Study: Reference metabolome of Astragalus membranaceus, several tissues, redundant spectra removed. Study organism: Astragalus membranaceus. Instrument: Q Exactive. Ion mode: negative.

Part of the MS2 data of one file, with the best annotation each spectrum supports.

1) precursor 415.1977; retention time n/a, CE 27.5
57.0346 ... 2 <C3H5O->
59.0138 ... 86 <C2H3O2->
71.0138 ... 37 <C3H3O2->
85.0294 ... 9 <C4H5O2->
89.0244 ... 48 <C3H5O3->
95.0137 ... 2 <C5H3O2->
101.0243 ... 21 <C4H5O3->
107.0866 ... 9
113.0246 ... 17 <C5H5O3->
119.0349 ... 15 <C4H7O4->
119.0859 ... 2
161.1335 ... 22
167.0346 ... 2
173.1337 ... 14
179.0564 ... 5
191.1443 ... 3 <C13H19O->
235.1341 ... 88 <C14H19O3->
415.1981 ... 100 <precursor>
Result: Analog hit: 12:4+3O fatty acyl hexoside | O=C(O)CC1CCC(=O)C1CC=CCCOC1OC(CO)C(O)C(O)C1O | [M-H]- | delta +28.0313 | +C2H4. So [M-H]- of C20H32O9. The link is tentative.

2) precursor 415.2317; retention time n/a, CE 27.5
77.0066 ... 51 <C2H5OS->
337.2177 ... 100 <C23H29O2->
415.2318 ... 45 <precursor>
Result: Ion formula C25H35O3S-; adduct and structure open. Estimated probability 0.92.

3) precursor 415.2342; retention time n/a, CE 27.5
59.0138 ... 100 <C2H3O2->
71.0137 ... 3
101.0243 ... 4 <C4H5O3->
373.2239 ... 4 <C19H33O7->
Result: C21H35O8-; most likely C21H36O8 as [M-H]-. No structure assigned. Estimated probability 0.96.

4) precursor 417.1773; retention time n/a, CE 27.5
59.0138 ... 100 <C2H3O2->
71.0138 ... 32 <C3H3O2->
73.0295 ... 5 <C3H5O2->
85.0295 ... 10 <C4H5O2->
89.0243 ... 29 <C3H5O3->
101.0244 ... 22 <C4H5O3->
113.0245 ... 17 <C5H5O3->
119.0348 ... 10 <C4H7O4->
161.0458 ... 21 <C6H9O5->
177.0921 ... 5 <C11H13O2->
179.0559 ... 8 <C6H11O6->
357.1559 ... 69 <C17H25O8->
417.1798 ... 21 <precursor>
Result: Ion formula C19H29O10-; adduct and structure open. Estimated probability 1.00.

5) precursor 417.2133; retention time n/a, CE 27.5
59.0138 ... 100 <C2H3O2->
71.0138 ... 22 <C3H3O2->
73.0294 ... 22 <C3H5O2->
83.0139 ... 6 <C4H3O2->
85.0295 ... 5 <C4H5O2->
89.0244 ... 14 <C3H5O3->
101.0244 ... 24 <C4H5O3->
113.0244 ... 10 <C5H5O3->
119.0347 ... 5 <C4H7O4->
161.0457 ... 5 <C6H9O5->
331.2124 ... 17 <C17H31O6->
417.2143 ... 34 <precursor>
Result: C20H33O9-; most likely C20H34O9 as [M-H]-. No structure assigned. Estimated probability 0.95.

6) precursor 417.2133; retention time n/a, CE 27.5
59.0138 ... 100 <C2H3O2->
71.0138 ... 35 <C3H3O2->
73.0294 ... 84 <C3H5O2->
83.0140 ... 20 <C4H3O2->
85.0296 ... 12 <C4H5O2->
89.0244 ... 7 <C3H5O3->
99.0085 ... 3
101.0245 ... 57 <C4H5O3->
110.1463 ... 3
113.0242 ... 18 <C5H5O3->
149.0454 ... 6 <C5H9O5->
161.0453 ... 14 <C6H9O5->
195.1394 ... 75 <C12H19O2->
299.8328 ... 3
417.2154 ... 36 <precursor>
Result: C20H33O9-; most likely C20H34O9 as [M-H]-. No structure assigned. Likely class: Fatty Acyls. Estimated probability 0.95.

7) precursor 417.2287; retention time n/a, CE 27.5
59.0137 ... 4 <C2H3O2->
61.9881 ... 1
98.0009 ... 15 <C4H2O3-•>
99.0088 ... 14 <C4H3O3->
115.0032 ... 1 <C4H3O4->
224.1199 ... 1
299.2018 ... 6 <C20H27O2->
301.2173 ... 7 <C20H29O2->
311.2379 ... 1 <C22H31O->
327.2319 ... 1
355.2299 ... 6
373.2392 ... 6 <C23H33O4->
395.9265 ... 1
399.2183 ... 5 <C24H31O5->
417.2288 ... 100 <precursor>
Result: C24H33O6-; most likely C24H34O6 as [M-H]-. No structure assigned. Estimated probability 0.98.
Ranked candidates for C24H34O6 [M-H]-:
CC(C)C1=CC23CCC4C(C)(C(=O)O)CCCC4(C)C2CC1C(C(=O)O)C3C(=O)O: 0.43
CC(C)C1=CC23CCC4C(C)(C(=O)O)CCCC4(C)C2CC1C(OC=O)C3C(=O)O: 0.05
not listed: 0.52

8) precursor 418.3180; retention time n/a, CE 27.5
59.0138 ... 100 <C2H3O2->
171.1388 ... 4
184.1347 ... 5 <C10H18NO2->
196.1351 ... 4
214.1458 ... 4 <C11H20NO3->
358.0934 ... 2
358.2965 ... 68 <C20H40NO4->
Result: Ion formula C22H44NO6-; adduct and structure open. Estimated probability 0.99.

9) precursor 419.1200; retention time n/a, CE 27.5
55.0188 ... 2
59.0138 ... 9 <C2H3O2->
71.0138 ... 24 <C3H3O2->
73.0294 ... 15 <C3H5O2->
83.0138 ... 8 <C4H3O2->
85.0294 ... 8 <C4H5O2->
89.0243 ... 3 <C3H5O3->
95.0138 ... 2
97.0293 ... 12 <C5H5O2->
99.0087 ... 33 <C4H3O3->
101.0244 ... 35 <C4H5O3->
113.0245 ... 14 <C5H5O3->
124.0163 ... 2
125.0243 ... 57 <C6H5O3->
131.0347 ... 1
143.0348 ... 2
159.0296 ... 1
161.0454 ... 14 <C6H9O5->
191.0563 ... 2 <C7H11O6->
203.0567 ... 4 <C8H11O6->
293.0891 ... 2
419.1200 ... 100 <precursor>
Result: C17H23O12-; most likely C17H24O12 as [M-H]-. No structure assigned. Estimated probability 0.99.

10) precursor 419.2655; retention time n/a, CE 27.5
59.0138 ... 4
99.0814 ... 6 <C6H11O->
111.0813 ... 4 <C7H11O->
113.0971 ... 2
129.0921 ... 15 <C7H13O2->
169.1235 ... 6 <C10H17O2->
195.1024 ... 7 <C11H15O3->
197.1185 ... 53 <C11H17O3->
199.1336 ... 5 <C11H19O3->
209.1184 ... 7 <C12H17O3->
215.1290 ... 100 <C11H19O4->
227.1289 ... 12 <C12H19O4->
245.1394 ... 11 <C12H21O5->
291.1983 ... 2
327.2180 ... 75 <C18H31O5->
345.2285 ... 93 <C18H33O6->
419.2660 ... 14 <precursor>
Result: Precursor ion composition C21H39O8-; no structure assigned.

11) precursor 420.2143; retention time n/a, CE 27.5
58.0297 ... 8 <C2H4NO->
72.0090 ... 2
73.0405 ... 3
91.0553 ... 3
98.0245 ... 7 <C4H4NO2->
115.0511 ... 7 <C4H7N2O2->
129.1030 ... 12 <C6H13N2O->
147.0452 ... 15 <C9H7O2->
152.0717 ... 14 <C8H10NO2->
164.0717 ... 56 <C9H10NO2->
168.1143 ... 17 <C8H14N3O->
186.1249 ... 67 <C8H16N3O2->
210.1249 ... 43 <C10H16N3O2->
228.1350 ... 2
233.1657 ... 18 <C14H21N2O->
255.0303 ... 2
277.1565 ... 11 <C15H21N2O3->
284.0352 ... 2
290.1877 ... 18 <C16H24N3O2->
332.1984 ... 3
376.1881 ... 100 <C19H26N3O5->
398.0939 ... 4
420.2145 ... 81 <precursor>
Result: C21H30N3O6-; most likely C21H31N3O6 as [M-H]-. No structure assigned. Estimated probability 0.99.
Ranked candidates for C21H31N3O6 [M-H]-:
CC(=O)NC(C(=O)NC(CC(C)C)C(=O)NC(Cc1ccccc1)C(=O)O)C(C)O (in silico): 0.11
CCC(C)C(NC(=O)C(NC(C)=O)C(C)O)C(=O)NC(Cc1ccccc1)C(=O)O (in silico): 0.05
not listed: 0.84

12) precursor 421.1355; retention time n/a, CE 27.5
57.0345 ... 1
59.0138 ... 10 <C2H3O2->
71.0137 ... 8 <C3H3O2->
72.9929 ... 1
75.0088 ... 6 <C2H3O3->
85.0294 ... 9 <C4H5O2->
87.0087 ... 4 <C3H3O3->
89.0243 ... 5 <C3H5O3->
95.0138 ... 2
99.0085 ... 7 <C4H3O3->
109.0658 ... 16 <C7H9O->
113.0242 ... 18 <C5H5O3->
117.0191 ... 1
127.0764 ... 48 <C7H11O2->
153.0557 ... 1
171.0664 ... 5 <C8H11O4->
207.0512 ... 1
231.0504 ... 1
249.0615 ... 10 <C9H13O8->
267.0725 ... 13 <C9H15O9->
359.1368 ... 1
421.1354 ... 100 <precursor>
Result: Ion formula C17H25O12-; adduct and structure open. Estimated probability 1.00.

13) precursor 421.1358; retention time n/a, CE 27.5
57.0345 ... 30 <C3H5O->
59.0138 ... 33 <C2H3O2->
71.0138 ... 14 <C3H3O2->
75.0087 ... 8 <C2H3O3->
85.0294 ... 15 <C4H5O2->
87.0088 ... 4 <C3H3O3->
89.0244 ... 13 <C3H5O3->
95.0136 ... 4 <C5H3O2->
99.0088 ... 8 <C4H3O3->
99.0452 ... 32 <C5H7O2->
101.0244 ... 10 <C4H5O3->
109.0658 ... 18 <C7H9O->
113.0244 ... 29 <C5H5O3->
119.0348 ... 2 <C4H7O4->
125.0242 ... 12 <C6H5O3->
127.0765 ... 45 <C7H11O2->
129.0186 ... 2
143.0345 ... 2 <C6H7O4->
149.0247 ... 2
164.0483 ... 10 <C9H8O3-•>
171.0665 ... 4 <C8H11O4->
179.0714 ... 2 <C10H11O3->
208.0373 ... 16 <C10H8O5-•>
223.0616 ... 40 <C11H11O5->
249.0628 ... 8 <C9H13O8->
267.0726 ... 22 <C9H15O9->
319.1395 ... 5 <C14H23O8->
421.1338 ... 100 <precursor>
Result: C17H25O12-; most likely C17H26O12 as [M-H]-. No structure assigned. Estimated probability 0.95.

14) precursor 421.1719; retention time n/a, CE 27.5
57.0345 ... 99 <C3H5O->
59.0138 ... 80 <C2H3O2->
71.0137 ... 18 <C3H3O2->
73.0293 ... 3
75.0084 ... 2
85.0294 ... 9 <C4H5O2->
89.0243 ... 20 <C3H5O3->
99.0451 ... 100 <C5H7O2->
101.0243 ... 32 <C4H5O3->
109.0656 ... 3
113.0244 ... 29 <C5H5O3->
119.0350 ... 8 <C4H7O4->
125.0243 ... 43 <C6H5O3->
127.0761 ... 11 <C7H11O2->
131.0347 ... 2
143.0348 ... 9 <C6H7O4->
149.0455 ... 3
161.0455 ... 10 <C6H9O5->
179.0560 ... 2
221.0664 ... 3
319.1399 ... 10 <C14H23O8->
421.1731 ... 24 <precursor>
Result: Ion formula C18H29O11-; adduct and structure open. Estimated probability 1.00.

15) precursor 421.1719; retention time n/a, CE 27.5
57.0345 ... 97 <C3H5O->
59.0138 ... 82 <C2H3O2->
81.0347 ... 3
99.0451 ... 100 <C5H7O2->
101.0243 ... 22 <C4H5O3->
125.0244 ... 25 <C6H5O3->
143.0349 ... 3
235.1194 ... 9 <C10H19O6->
319.1402 ... 2
421.1700 ... 7 <precursor>
Result: Ion formula C18H29O11-; adduct and structure open. Estimated probability 1.00.

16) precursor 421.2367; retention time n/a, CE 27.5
78.9589 ... 15 <O3P->
110.9852 ... 49 <CH4O4P->
152.9959 ... 8 <C3H6O5P->
167.0113 ... 9 <C4H8O5P->
185.0221 ... 100 <C4H10O6P->
253.2177 ... 34 <C16H29O2->
421.2361 ... 58 <precursor>
Result: C20H38O7P-; most likely C20H39O7P as [M-H]-. No structure assigned. Likely class: Glycerophospholipids. Estimated probability 0.93.
Ranked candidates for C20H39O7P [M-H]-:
CCCCCCC=CCCCCCCCC(=O)OCC(O)COP(=O)(O)OC (in silico): 0.17
not listed: 0.83

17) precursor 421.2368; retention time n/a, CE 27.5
78.9589 ... 10 <O3P->
80.9653 ... 6
110.9853 ... 41 <CH4O4P->
152.9956 ... 5 <C3H6O5P->
185.0221 ... 100 <C4H10O6P->
253.2176 ... 32 <C16H29O2->
421.2360 ... 31 <precursor>
Result: C20H38O7P-; most likely C20H39O7P as [M-H]-. No structure assigned. Likely class: Glycerophospholipids. Estimated probability 0.93.
Ranked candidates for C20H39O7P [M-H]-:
CCCCCCC=CCCCCCCCC(=O)OCC(O)COP(=O)(O)OC (in silico): 0.17
not listed: 0.83

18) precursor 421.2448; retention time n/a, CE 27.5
59.0138 ... 100 <C2H3O2->
71.0138 ... 33 <C3H3O2->
73.0294 ... 19 <C3H5O2->
83.0140 ... 6 <C4H3O2->
85.0295 ... 14 <C4H5O2->
89.0244 ... 41 <C3H5O3->
95.0136 ... 2
99.0088 ... 38 <C4H3O3->
101.0245 ... 35 <C4H5O3->
113.0244 ... 28 <C5H5O3->
119.0352 ... 8 <C4H7O4->
131.0346 ... 3
149.0453 ... 8 <C5H9O5->
161.0453 ... 6 <C6H9O5->
179.0570 ... 2
191.0566 ... 13 <C7H11O6->
421.2457 ... 77 <precursor>
Result: C20H37O9-; most likely C20H38O9 as [M-H]-. No structure assigned. Estimated probability 0.94.

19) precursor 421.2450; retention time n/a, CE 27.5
55.0189 ... 2 <C3H3O->
57.0345 ... 11 <C3H5O->
59.0138 ... 58 <C2H3O2->
71.0138 ... 14 <C3H3O2->
73.0296 ... 7 <C3H5O2->
83.0139 ... 6 <C4H3O2->
85.0294 ... 28 <C4H5O2->
89.0245 ... 4 <C3H5O3->
99.0088 ... 2 <C4H3O3->
99.0453 ... 4
101.0243 ... 19 <C4H5O3->
111.0089 ... 6
113.0245 ... 7 <C5H5O3->
125.0247 ... 1
129.0195 ... 8
161.0458 ... 2 <C6H9O5->
205.0355 ... 9
215.1653 ... 2
403.2380 ... 2
421.2466 ... 100 <precursor>
Result: Level 3: related to the [M+CH3COO]- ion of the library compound, CC(O)C=CC1C(C)C(OC2OC(CO)C(O)C(O)C2O)C(O)CC1(C)C, with -CO (-27.9949 Da). That gives C18H34O7 ([M+CH3COO]-). The formula is firmer than the structure.

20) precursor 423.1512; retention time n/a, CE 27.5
57.0345 ... 3 <C3H5O->
59.0138 ... 8 <C2H3O2->
71.0137 ... 7 <C3H3O2->
72.9929 ... 1
75.0086 ... 7 <C2H3O3->
83.0502 ... 3 <C5H7O->
85.0294 ... 9 <C4H5O2->
87.0086 ... 4 <C3H3O3->
89.0243 ... 3 <C3H5O3->
95.0138 ... 3 <C5H3O2->
99.0088 ... 7 <C4H3O3->
99.0452 ... 2
111.0815 ... 56 <C7H11O->
113.0244 ... 12 <C5H5O3->
115.0035 ... 2
117.0192 ... 2
129.0919 ... 2
173.0818 ... 53 <C8H13O4->
231.0503 ... 2
247.1183 ... 4 <C11H19O6->
249.0618 ... 8 <C9H13O8->
423.1509 ... 100 <precursor>
Result: Ion formula C17H27O12-; adduct and structure open. Estimated probability 1.00.
